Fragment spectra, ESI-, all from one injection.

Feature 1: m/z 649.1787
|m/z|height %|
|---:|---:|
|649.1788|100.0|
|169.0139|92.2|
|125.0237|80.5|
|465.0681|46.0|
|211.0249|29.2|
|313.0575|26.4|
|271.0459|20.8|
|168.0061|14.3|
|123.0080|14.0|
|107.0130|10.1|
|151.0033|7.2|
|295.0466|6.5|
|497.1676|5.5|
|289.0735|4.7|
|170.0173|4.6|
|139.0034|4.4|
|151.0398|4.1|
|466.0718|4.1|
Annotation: Likely formula C30H34O16 ([M-H]-, ion C30H33O16-). Collision energy 27.5.
Annotated peaks: 125.0237 C6H5O3-; 151.0398 C8H7O3-; 168.0061 C7H4O5-•; 169.0139 C7H5O5-; 211.0249 C9H7O6-; 271.0459 C11H11O8-; 295.0466 C13H11O8-; 313.0575 C13H13O9-; 465.0681 C20H17O13-; 497.1676 C23H29O12-; 649.1788 C30H33O16- precursor

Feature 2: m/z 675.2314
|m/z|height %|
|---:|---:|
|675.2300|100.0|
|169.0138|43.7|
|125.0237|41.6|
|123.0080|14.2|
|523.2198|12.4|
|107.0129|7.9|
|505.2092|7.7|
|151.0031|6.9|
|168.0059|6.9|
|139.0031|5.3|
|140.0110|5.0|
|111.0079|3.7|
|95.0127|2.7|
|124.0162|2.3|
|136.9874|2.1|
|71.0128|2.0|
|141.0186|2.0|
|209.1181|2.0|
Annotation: Likely formula C33H40O15 ([M-H]-, ion C33H39O15-). Collision energy 27.5.
Annotated peaks: 125.0237 C6H5O3-; 140.0110 C6H4O4-•; 141.0186 C6H5O4-; 168.0059 C7H4O5-•; 169.0138 C7H5O5-; 209.1181 C12H17O3-; 505.2092 C26H33O10-; 523.2198 C26H35O11-; 675.2300 C33H39O15- precursor

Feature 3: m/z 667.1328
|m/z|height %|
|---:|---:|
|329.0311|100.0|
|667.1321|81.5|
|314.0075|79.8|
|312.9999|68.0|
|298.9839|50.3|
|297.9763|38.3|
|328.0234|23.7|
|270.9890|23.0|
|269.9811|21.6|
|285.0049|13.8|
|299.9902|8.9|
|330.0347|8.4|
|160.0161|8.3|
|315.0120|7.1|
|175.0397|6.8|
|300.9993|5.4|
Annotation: Likely formula C32H28O16 ([M-H]-, ion C32H27O16-). Collision energy 27.5.
Annotated peaks: 175.0397 C10H7O3-; 329.0311 C16H9O8-; 667.1321 C32H27O16- precursor
Structure candidates for C32H28O16 [M-H]-, most likely first: COc1cc(C=CC(=O)OCC2OC(Oc3cc4c(=O)oc5c(OC)c(O)cc6c(=O)oc(c3OC)c4c56)C(O)C(O)C2O)ccc1O (in silico) 8%; COc1cc(C=CC(=O)OCC2OC(Oc3cc4c(=O)oc5c(O)c(OC)cc6c(=O)oc(c3OC)c4c56)C(O)C(O)C2O)ccc1O (in silico) 4%; not listed 88%

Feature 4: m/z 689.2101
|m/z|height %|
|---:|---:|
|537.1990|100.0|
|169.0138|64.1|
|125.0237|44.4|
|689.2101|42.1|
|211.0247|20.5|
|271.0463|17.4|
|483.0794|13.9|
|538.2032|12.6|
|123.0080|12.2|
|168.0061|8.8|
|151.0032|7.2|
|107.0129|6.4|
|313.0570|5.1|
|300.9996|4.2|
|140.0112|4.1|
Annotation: Likely formula C33H38O16 ([M-H]-, ion C33H37O16-). Collision energy 27.5.
Annotated peaks: 125.0237 C6H5O3-; 169.0138 C7H5O5-; 211.0247 C9H7O6-; 271.0463 C11H11O8-; 313.0570 C13H13O9-; 483.0794 C20H19O14-; 537.1990 C26H33O12-; 689.2101 C33H37O16- precursor

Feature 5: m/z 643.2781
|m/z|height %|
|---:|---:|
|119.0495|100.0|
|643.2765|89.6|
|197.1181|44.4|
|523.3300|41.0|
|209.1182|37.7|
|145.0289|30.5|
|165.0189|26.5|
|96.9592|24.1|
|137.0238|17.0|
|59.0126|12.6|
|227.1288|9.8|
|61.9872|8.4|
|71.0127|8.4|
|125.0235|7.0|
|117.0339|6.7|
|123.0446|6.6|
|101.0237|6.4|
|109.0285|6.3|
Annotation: No annotation. Collision energy 27.5.

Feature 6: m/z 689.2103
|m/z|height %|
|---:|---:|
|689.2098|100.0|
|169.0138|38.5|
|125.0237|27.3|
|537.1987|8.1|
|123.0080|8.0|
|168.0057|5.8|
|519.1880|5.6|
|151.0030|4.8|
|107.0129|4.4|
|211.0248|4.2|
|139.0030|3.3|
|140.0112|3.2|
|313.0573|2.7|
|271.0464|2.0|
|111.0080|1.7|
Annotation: Likely formula C33H38O16 ([M-H]-, ion C33H37O16-). Collision energy 27.5.
Annotated peaks: 111.0080 C5H3O3-; 125.0237 C6H5O3-; 168.0057 C7H4O5-•; 169.0138 C7H5O5-; 211.0248 C9H7O6-; 271.0464 C11H11O8-; 313.0573 C13H13O9-; 519.1880 C26H31O11-; 537.1987 C26H33O12-; 689.2098 C33H37O16- precursor

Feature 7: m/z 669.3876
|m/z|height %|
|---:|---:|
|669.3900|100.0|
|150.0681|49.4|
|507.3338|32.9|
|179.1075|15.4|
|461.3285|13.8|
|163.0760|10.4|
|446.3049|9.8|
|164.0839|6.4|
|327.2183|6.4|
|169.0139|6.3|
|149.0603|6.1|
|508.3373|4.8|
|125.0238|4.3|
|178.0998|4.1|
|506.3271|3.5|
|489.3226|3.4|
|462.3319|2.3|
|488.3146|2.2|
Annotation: Likely formula C35H58O12 ([M-H]-, ion C35H57O12-). Collision energy 27.5.
Annotated peaks: 125.0238 C6H5O3-; 149.0603 C9H9O2-; 150.0681 C9H10O2-•; 163.0760 C10H11O2-; 164.0839 C10H12O2-•; 169.0139 C7H5O5-; 179.1075 C11H15O2-; 327.2183 C18H31O5-; 446.3049 C27H42O5-•; 461.3285 C28H45O5-; 489.3226 C29H45O6-; 507.3338 C29H47O7-; 669.3900 C35H57O12- precursor

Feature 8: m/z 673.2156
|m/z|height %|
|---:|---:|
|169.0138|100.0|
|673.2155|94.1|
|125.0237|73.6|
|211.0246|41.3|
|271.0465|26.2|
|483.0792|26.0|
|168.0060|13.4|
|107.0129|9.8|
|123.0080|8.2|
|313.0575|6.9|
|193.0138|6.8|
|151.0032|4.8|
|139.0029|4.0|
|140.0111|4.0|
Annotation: Likely formula C33H38O15 ([M-H]-, ion C33H37O15-). Collision energy 27.5.
Annotated peaks: 125.0237 C6H5O3-; 168.0060 C7H4O5-•; 169.0138 C7H5O5-; 193.0138 C9H5O5-; 211.0246 C9H7O6-; 271.0465 C11H11O8-; 313.0575 C13H13O9-; 483.0792 C20H19O14-; 673.2155 C33H37O15- precursor

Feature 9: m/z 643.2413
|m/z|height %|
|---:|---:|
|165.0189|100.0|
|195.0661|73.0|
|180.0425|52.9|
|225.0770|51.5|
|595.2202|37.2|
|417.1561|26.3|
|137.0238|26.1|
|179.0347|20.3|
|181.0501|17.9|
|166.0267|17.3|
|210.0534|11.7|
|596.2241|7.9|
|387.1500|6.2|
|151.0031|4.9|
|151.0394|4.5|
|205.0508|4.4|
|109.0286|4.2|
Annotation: Ion formula C33H39O13-; adduct and structure open. Class: Furanoid lignans. Collision energy 27.5.
Annotated peaks: 109.0286 C6H5O2-; 137.0238 C7H5O3-; 151.0394 C8H7O3-; 165.0189 C8H5O4-; 166.0267 C8H6O4-•; 179.0347 C9H7O4-; 180.0425 C9H8O4-•; 181.0501 C9H9O4-; 195.0661 C10H11O4-; 205.0508 C11H9O4-; 210.0534 C10H10O5-•; 225.0770 C11H13O5-; 387.1500 C14H27O12-; 417.1561 C22H25O8-; 595.2202 C32H35O11-

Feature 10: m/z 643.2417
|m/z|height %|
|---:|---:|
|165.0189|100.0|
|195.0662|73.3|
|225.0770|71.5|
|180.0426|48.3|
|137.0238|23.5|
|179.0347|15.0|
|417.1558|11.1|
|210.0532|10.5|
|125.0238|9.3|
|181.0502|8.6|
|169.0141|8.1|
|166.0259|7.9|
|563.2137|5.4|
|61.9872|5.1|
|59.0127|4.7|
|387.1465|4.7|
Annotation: Likely formula C33H40O13 ([M-H]-, ion C33H39O13-). Class: Furanoid lignans. Collision energy 27.5.
Annotated peaks: 125.0238 C6H5O3-; 137.0238 C7H5O3-; 165.0189 C8H5O4-; 169.0141 C7H5O5-; 179.0347 C9H7O4-; 180.0426 C9H8O4-•; 181.0502 C9H9O4-; 195.0662 C10H11O4-; 210.0532 C10H10O5-•; 225.0770 C11H13O5-; 387.1465 C21H23O7-; 417.1558 C22H25O8-; 563.2137 C28H35O12-
Structure candidates for C33H40O13 [M-H]-, most likely first: COc1cc(C(O)C(CO)Oc2c(OC)cc(C3OCC4C(c5cc(OC)c(O)c(OC)c5)OCC34)cc2OC)cc(OC)c1O 28%; COc1cc(C2OCC3C(c4cc(OC)c(OC(CO)C(O)c5ccc(OC)c(O)c5OC)c(OC)c4)OCC23)cc(OC)c1O 12%; not listed 60%

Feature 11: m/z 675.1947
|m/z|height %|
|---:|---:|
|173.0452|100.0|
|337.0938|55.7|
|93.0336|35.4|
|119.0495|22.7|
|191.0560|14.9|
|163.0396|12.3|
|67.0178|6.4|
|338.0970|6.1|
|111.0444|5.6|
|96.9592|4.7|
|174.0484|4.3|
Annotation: Ion formula C32H35O16-; adduct and structure open. Collision energy 27.5.
Annotated peaks: 111.0444 C6H7O2-; 119.0495 C8H7O-; 163.0396 C9H7O3-; 173.0452 C7H9O5-; 191.0560 C7H11O6-; 337.0938 C16H17O8-

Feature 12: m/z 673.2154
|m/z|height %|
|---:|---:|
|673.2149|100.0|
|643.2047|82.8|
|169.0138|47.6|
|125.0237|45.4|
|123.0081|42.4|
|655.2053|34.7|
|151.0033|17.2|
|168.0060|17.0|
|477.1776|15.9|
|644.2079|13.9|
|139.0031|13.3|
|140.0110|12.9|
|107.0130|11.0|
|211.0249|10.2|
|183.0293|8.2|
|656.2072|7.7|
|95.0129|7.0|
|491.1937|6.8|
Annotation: Likely formula C33H38O15 ([M-H]-, ion C33H37O15-). Collision energy 27.5.
Annotated peaks: 125.0237 C6H5O3-; 140.0110 C6H4O4-•; 168.0060 C7H4O5-•; 169.0138 C7H5O5-; 183.0293 C8H7O5-; 211.0249 C9H7O6-; 477.1776 C24H29O10-; 491.1937 C25H31O10-; 643.2047 C32H35O14-; 655.2053 C33H35O14-; 673.2149 C33H37O15- precursor

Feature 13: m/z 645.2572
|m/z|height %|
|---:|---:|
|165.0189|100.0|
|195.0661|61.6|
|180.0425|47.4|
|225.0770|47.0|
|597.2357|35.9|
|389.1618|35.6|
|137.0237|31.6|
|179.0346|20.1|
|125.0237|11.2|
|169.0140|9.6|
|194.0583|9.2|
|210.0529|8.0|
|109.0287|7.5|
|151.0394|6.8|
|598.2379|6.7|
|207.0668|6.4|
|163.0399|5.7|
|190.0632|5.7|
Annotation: Likely formula C33H42O13 ([M-H]-, ion C33H41O13-). Collision energy 27.5.
Annotated peaks: 109.0287 C6H5O2-; 125.0237 C6H5O3-; 137.0237 C7H5O3-; 151.0394 C8H7O3-; 163.0399 C9H7O3-; 165.0189 C8H5O4-; 169.0140 C7H5O5-; 179.0346 C9H7O4-; 180.0425 C9H8O4-•; 195.0661 C10H11O4-; 207.0668 C11H11O4-; 225.0770 C11H13O5-; 389.1618 C21H25O7-; 597.2357 C32H37O11-

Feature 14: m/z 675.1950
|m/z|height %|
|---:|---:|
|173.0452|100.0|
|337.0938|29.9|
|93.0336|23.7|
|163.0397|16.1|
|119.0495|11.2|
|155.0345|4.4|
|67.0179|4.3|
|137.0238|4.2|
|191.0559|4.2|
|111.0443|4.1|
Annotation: Ion formula C32H35O16-; adduct and structure open. Collision energy 27.5.
Annotated peaks: 111.0443 C6H7O2-; 119.0495 C8H7O-; 137.0238 C7H5O3-; 155.0345 C7H7O4-; 163.0397 C9H7O3-; 173.0452 C7H9O5-; 191.0559 C7H11O6-; 337.0938 C16H17O8-

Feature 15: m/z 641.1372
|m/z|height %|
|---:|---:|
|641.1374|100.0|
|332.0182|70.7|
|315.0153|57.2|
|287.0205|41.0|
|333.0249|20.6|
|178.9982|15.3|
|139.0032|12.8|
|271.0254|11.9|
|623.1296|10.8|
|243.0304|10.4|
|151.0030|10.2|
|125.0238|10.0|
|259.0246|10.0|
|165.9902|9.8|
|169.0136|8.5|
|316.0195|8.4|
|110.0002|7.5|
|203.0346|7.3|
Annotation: Likely formula C27H30O18 ([M-H]-, ion C27H29O18-). Class: Flavonoids. Collision energy 27.5.
Annotated peaks: 125.0238 C6H5O3-; 169.0136 C7H5O5-; 203.0346 C11H7O4-; 243.0304 C13H7O5-; 259.0246 C13H7O6-; 332.0182 C15H8O9-•; 333.0249 C15H9O9-; 641.1374 C27H29O18- precursor

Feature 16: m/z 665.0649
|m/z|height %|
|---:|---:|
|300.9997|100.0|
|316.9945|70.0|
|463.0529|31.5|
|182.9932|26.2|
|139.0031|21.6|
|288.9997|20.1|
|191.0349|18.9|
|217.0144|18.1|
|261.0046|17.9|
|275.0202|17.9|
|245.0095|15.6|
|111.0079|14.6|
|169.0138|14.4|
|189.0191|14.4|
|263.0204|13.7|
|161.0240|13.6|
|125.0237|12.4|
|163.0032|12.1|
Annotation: Ion formula C27H21O20-; adduct and structure open. Class: Tannins. Collision energy 27.5.
Annotated peaks: 111.0079 C5H3O3-; 125.0237 C6H5O3-; 161.0240 C9H5O3-; 169.0138 C7H5O5-; 191.0349 C10H7O4-; 263.0204 C12H7O7-; 275.0202 C13H7O7-; 463.0529 C20H15O13-

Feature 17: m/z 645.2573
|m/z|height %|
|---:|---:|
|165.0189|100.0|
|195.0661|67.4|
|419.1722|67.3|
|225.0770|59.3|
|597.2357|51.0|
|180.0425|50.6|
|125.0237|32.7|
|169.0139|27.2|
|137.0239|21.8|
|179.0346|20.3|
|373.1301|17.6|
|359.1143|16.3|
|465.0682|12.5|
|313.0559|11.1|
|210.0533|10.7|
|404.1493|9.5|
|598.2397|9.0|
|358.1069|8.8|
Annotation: Ion formula C33H41O13-; adduct and structure open. Collision energy 27.5.
Annotated peaks: 125.0237 C6H5O3-; 137.0239 C7H5O3-; 165.0189 C8H5O4-; 169.0139 C7H5O5-; 179.0346 C9H7O4-; 180.0425 C9H8O4-•; 195.0661 C10H11O4-; 210.0533 C10H10O5-•; 225.0770 C11H13O5-; 313.0559 C13H13O9-; 359.1143 C19H19O7-; 373.1301 C20H21O7-; 419.1722 C22H27O8-; 465.0682 C20H17O13-; 597.2357 C32H37O11-

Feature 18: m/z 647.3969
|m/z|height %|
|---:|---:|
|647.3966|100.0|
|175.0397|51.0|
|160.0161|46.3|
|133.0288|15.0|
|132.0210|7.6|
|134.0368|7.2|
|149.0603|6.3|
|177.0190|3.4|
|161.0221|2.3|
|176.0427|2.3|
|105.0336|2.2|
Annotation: Likely formula C40H56O7 ([M-H]-, ion C40H55O7-). Class: Prenol lipids. Collision energy 27.5.
Annotated peaks: 133.0288 C8H5O2-; 134.0368 C8H6O2-•; 149.0603 C9H9O2-; 175.0397 C10H7O3-; 177.0190 C9H5O4-; 647.3966 C40H55O7- precursor
Structure candidates for C40H56O7 [M-H]-, most likely first: Eucalyptolic acid, COc1cc(C=CC(=O)OC2C(O)CC3(C)C(CCC4(C)C3CC=C3C5CC(C)(C)CCC5(C(=O)O)CCC34C)C2(C)C)ccc1O 7%; COc1ccc(C=CC(=O)OC2C(O)CC3(C)C(CCC4(C)C3CC=C3C5C(C)C(C)CCC5(C(=O)O)CCC34C)C2(C)C)cc1O 3%; not listed 90%

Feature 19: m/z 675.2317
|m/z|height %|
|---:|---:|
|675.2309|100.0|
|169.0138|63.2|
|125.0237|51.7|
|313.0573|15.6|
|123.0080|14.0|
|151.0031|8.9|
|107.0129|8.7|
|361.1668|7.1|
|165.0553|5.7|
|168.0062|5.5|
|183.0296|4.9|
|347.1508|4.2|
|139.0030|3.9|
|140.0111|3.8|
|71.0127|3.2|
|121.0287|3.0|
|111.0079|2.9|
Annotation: Likely formula C33H40O15 ([M-H]-, ion C33H39O15-). Collision energy 27.5.
Annotated peaks: 111.0079 C5H3O3-; 121.0287 C7H5O2-; 125.0237 C6H5O3-; 165.0553 C9H9O3-; 169.0138 C7H5O5-; 183.0296 C8H7O5-; 313.0573 C13H13O9-; 347.1508 C19H23O6-; 361.1668 C20H25O6-; 675.2309 C33H39O15- precursor
Structure candidates for C33H40O15 [M-H]-, most likely first: COc1cc(CC(CO)C(CO)Cc2ccc(OC3OC(COC(=O)c4cc(O)c(O)c(O)c4)C(O)C(O)C3O)c(OC)c2)ccc1O (in silico) 12%; not listed 88%

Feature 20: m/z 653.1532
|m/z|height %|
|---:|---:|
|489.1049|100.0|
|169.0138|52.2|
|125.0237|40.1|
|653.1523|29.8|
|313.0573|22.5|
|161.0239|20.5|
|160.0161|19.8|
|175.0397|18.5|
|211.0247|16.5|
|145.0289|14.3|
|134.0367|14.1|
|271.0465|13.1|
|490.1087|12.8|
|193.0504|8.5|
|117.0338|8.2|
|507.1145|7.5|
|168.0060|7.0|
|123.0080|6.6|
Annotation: Likely formula C32H30O15 ([M-H]-, ion C32H29O15-). Collision energy 27.5.
Annotated peaks: 117.0338 C8H5O-; 125.0237 C6H5O3-; 134.0367 C8H6O2-•; 145.0289 C9H5O2-; 161.0239 C9H5O3-; 169.0138 C7H5O5-; 175.0397 C10H7O3-; 193.0504 C10H9O4-; 211.0247 C9H7O6-; 271.0465 C11H11O8-; 313.0573 C13H13O9-; 489.1049 C23H21O12-; 507.1145 C23H23O13-; 653.1523 C32H29O15- precursor

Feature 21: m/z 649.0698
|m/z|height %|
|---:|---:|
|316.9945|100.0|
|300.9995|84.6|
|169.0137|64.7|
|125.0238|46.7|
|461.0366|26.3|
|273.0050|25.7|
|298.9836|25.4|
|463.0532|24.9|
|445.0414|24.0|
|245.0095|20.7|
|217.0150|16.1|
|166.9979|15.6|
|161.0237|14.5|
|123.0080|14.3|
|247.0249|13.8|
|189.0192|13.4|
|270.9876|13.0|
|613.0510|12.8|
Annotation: Likely formula C27H22O19 ([M-H]-, ion C27H21O19-). Class: Tannins. Collision energy 27.5.
Annotated peaks: 125.0238 C6H5O3-; 161.0237 C9H5O3-; 169.0137 C7H5O5-; 247.0249 C12H7O6-; 445.0414 C20H13O12-; 461.0366 C20H13O13-; 463.0532 C20H15O13-

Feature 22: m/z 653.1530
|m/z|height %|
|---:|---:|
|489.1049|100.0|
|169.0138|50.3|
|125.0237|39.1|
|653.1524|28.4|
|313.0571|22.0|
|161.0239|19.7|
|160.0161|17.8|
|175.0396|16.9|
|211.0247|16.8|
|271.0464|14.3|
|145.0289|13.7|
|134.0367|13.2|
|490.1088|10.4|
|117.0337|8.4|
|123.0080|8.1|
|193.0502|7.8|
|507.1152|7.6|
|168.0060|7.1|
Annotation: Likely formula C32H30O15 ([M-H]-, ion C32H29O15-). Collision energy 27.5.
Annotated peaks: 117.0337 C8H5O-; 125.0237 C6H5O3-; 134.0367 C8H6O2-•; 145.0289 C9H5O2-; 161.0239 C9H5O3-; 169.0138 C7H5O5-; 175.0396 C10H7O3-; 193.0502 C10H9O4-; 211.0247 C9H7O6-; 271.0464 C11H11O8-; 313.0571 C13H13O9-; 489.1049 C23H21O12-; 507.1152 C23H23O13-; 653.1524 C32H29O15- precursor

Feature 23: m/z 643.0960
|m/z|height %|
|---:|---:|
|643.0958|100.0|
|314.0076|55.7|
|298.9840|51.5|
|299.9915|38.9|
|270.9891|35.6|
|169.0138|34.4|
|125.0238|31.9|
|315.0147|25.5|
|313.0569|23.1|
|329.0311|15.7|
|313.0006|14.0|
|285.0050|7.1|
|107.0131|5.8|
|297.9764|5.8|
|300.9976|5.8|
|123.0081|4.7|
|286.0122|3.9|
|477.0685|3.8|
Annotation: Ion formula C29H23O17-; adduct and structure open. Class: Tannins. Collision energy 27.5.
Annotated peaks: 125.0238 C6H5O3-; 169.0138 C7H5O5-; 313.0569 C13H13O9-; 329.0311 C16H9O8-; 477.0685 C21H17O13-; 643.0958 C29H23O17- precursor

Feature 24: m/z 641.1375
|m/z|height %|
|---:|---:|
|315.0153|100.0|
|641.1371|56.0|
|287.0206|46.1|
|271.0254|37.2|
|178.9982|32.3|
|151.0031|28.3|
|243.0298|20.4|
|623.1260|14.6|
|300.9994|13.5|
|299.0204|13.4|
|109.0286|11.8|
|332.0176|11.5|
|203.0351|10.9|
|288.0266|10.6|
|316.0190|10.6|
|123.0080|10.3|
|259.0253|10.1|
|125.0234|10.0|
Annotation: Likely formula C27H30O18 ([M-H]-, ion C27H29O18-). Class: Flavonoids. Collision energy 27.5.
Annotated peaks: 203.0351 C11H7O4-; 243.0298 C13H7O5-; 259.0253 C13H7O6-; 332.0176 C15H8O9-•; 623.1260 C27H27O17-; 641.1371 C27H29O18- precursor

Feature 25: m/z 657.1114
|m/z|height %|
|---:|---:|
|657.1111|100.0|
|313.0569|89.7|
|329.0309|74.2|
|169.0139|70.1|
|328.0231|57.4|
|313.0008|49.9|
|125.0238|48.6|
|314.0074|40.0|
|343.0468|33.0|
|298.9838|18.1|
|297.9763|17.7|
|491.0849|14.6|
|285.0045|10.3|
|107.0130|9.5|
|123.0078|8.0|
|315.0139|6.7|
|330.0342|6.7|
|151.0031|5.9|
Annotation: Likely formula C30H26O17 ([M-H]-, ion C30H25O17-). Class: Tannins. Collision energy 27.5.
Annotated peaks: 125.0238 C6H5O3-; 169.0139 C7H5O5-; 313.0569 C13H13O9-; 329.0309 C16H9O8-; 343.0468 C17H11O8-; 491.0849 C22H19O13-; 657.1111 C30H25O17- precursor
Structure candidates for C30H26O17 [M-H]-, most likely first: COc1cc2c(=O)oc3c(OC)c(OC4OC(CO)C(O)C(OC(=O)c5cc(O)c(O)c(O)c5)C4O)cc4c(=O)oc(c1OC)c2c34 9%; COc1cc2c(=O)oc3c(OC)c(OC4OC(COC(=O)c5cc(O)c(O)c(O)c5)C(O)C(O)C4O)cc4c(=O)oc(c1OC)c2c34 (in silico) 8%; COc1cc2c(=O)oc3c(OC)c(OC4OC(CO)C(OC(=O)c5cc(O)c(O)c(O)c5)C(O)C4O)cc4c(=O)oc(c1OC)c2c34 4%; not listed 79%

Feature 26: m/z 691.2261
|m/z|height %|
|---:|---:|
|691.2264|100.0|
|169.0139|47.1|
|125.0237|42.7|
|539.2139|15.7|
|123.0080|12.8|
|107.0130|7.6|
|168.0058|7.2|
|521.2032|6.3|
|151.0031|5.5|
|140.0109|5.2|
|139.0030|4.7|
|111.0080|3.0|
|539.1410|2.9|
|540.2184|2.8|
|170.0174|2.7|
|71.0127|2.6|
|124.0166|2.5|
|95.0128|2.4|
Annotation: Likely formula C33H40O16 ([M-H]-, ion C33H39O16-). Collision energy 27.5.
Annotated peaks: 111.0080 C5H3O3-; 125.0237 C6H5O3-; 140.0109 C6H4O4-•; 168.0058 C7H4O5-•; 169.0139 C7H5O5-; 521.2032 C26H33O11-; 539.1410 C24H27O14-; 539.2139 C26H35O12-; 691.2264 C33H39O16- precursor

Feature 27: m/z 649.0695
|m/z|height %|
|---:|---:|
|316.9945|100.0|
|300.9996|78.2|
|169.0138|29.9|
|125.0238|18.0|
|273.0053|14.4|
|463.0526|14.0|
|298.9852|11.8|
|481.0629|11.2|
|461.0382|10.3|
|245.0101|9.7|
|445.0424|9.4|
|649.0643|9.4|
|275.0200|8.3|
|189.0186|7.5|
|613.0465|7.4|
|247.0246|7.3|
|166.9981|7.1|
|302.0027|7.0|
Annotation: Likely formula C27H22O19 ([M-H]-, ion C27H21O19-). Class: Tannins. Collision energy 27.5.
Annotated peaks: 125.0238 C6H5O3-; 169.0138 C7H5O5-; 247.0246 C12H7O6-; 275.0200 C13H7O7-; 445.0424 C20H13O12-; 461.0382 C20H13O13-; 463.0526 C20H15O13-; 481.0629 C20H17O14-; 613.0465 C27H17O17-; 649.0643 C27H21O19- precursor

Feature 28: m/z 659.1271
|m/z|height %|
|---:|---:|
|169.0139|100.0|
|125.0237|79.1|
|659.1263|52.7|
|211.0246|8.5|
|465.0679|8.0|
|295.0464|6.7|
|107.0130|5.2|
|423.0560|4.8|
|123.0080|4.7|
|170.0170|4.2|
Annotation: Likely formula C30H28O17 ([M-H]-, ion C30H27O17-). Collision energy 27.5.
Annotated peaks: 125.0237 C6H5O3-; 169.0139 C7H5O5-; 211.0246 C9H7O6-; 295.0464 C13H11O8-; 423.0560 C18H15O12-; 465.0679 C20H17O13-; 659.1263 C30H27O17- precursor

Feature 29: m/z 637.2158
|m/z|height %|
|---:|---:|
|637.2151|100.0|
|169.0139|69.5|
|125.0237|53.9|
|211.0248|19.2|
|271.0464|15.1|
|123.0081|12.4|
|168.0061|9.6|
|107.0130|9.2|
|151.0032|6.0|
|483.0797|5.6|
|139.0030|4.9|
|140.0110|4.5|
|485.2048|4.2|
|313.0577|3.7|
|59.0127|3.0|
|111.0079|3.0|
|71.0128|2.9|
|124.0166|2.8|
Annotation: Likely formula C30H38O15 ([M-H]-, ion C30H37O15-). Collision energy 27.5.
Annotated peaks: 111.0079 C5H3O3-; 125.0237 C6H5O3-; 168.0061 C7H4O5-•; 169.0139 C7H5O5-; 211.0248 C9H7O6-; 271.0464 C11H11O8-; 313.0577 C13H13O9-; 483.0797 C20H19O14-; 485.2048 C23H33O11-; 637.2151 C30H37O15- precursor

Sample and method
Source given for the study: Vernicia fordii
Instrument: Q Exactive
Title: Reference metabolome of Vernicia fordii, several tissues, redundant spectra removed
